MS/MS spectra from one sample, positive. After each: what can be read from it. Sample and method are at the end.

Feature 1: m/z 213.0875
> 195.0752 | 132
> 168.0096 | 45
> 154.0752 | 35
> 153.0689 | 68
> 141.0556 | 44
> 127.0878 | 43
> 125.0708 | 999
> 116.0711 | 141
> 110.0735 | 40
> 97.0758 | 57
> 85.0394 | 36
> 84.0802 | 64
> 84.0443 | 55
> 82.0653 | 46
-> C9H13N2O4+; most likely C9H12N2O4 as [M+H]+. No structure assigned. Likely class: Carboxylic acids and derivatives. It comes off at 1.0 min.
Possible structures for C9H12N2O4 [M+H]+ (probability): O=C(O)CC1NC(=O)C2CCCN2C1=O: 0.52; other: 0.48
Assigned peaks: 82.0653 = C5H8N+; 84.0443 = C4H6NO+; 84.0802 = C5H10N+; 97.0758 = C5H9N2+; 116.0711 = C5H10NO2+ loss of C4H3NO2; 125.0708 = C6H9N2O+ loss of C3H4O3; 141.0556 = C7H9O3+ loss of C2H4N2O; 195.0752 = C9H11N2O3+ loss of H2O

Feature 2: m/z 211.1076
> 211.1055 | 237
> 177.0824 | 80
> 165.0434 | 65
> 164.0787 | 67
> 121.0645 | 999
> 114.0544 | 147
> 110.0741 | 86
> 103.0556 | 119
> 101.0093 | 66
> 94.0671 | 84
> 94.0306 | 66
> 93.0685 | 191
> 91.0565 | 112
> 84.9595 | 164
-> C10H15N2O3+; most likely C10H14N2O3 as [M+H]+. No structure assigned. It comes off at 1.2 min.
Assigned peaks: 114.0544 = C5H8NO2+ loss of C5H7NO; 121.0645 = C8H9O+ loss of C2H6N2O2; 211.1055 = C10H15N2O3+ (precursor)

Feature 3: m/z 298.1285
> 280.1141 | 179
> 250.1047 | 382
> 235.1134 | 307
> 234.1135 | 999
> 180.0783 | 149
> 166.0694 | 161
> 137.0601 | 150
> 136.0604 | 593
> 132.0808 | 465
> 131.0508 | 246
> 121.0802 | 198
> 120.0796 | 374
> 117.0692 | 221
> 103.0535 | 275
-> The ion is C14H20NO6+. It comes off at 1.2 min.
Possible structures for C14H19NO6 [M+H]+ (probability): COC(=O)C1=CN(C(C)C(=O)O)C(O)C2C(CO)=CCC12: 0.07; O=C(O)C(Cc1ccccc1)NCC(O)=C(O)C(O)CO: 0.04; O=C(O)C(Cc1ccccc1)NC1OC(CO)C(O)C1O: 0.03; other: 0.86
Assigned peaks: 103.0535 = C8H7+; 117.0692 = C9H9+; 132.0808 = C9H10N+; 136.0604 = C4H10NO4+; 137.0601 = C8H9O2+; 180.0783 = C10H12O3+•; 234.1135 = C13H16NO3+ loss of CH2O2 + H2O

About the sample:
MS platform: maXis
Study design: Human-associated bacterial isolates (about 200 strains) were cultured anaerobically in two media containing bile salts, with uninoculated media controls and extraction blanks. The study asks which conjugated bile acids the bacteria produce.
Run type: medium control
Medium: fecal culture medium with bile salts
Method: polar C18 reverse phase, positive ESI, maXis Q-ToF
Strain: Lactobacillus vaginalis EX336960VC12
Extract: methanol
Time: 72 h anaerobic incubation
Dataset: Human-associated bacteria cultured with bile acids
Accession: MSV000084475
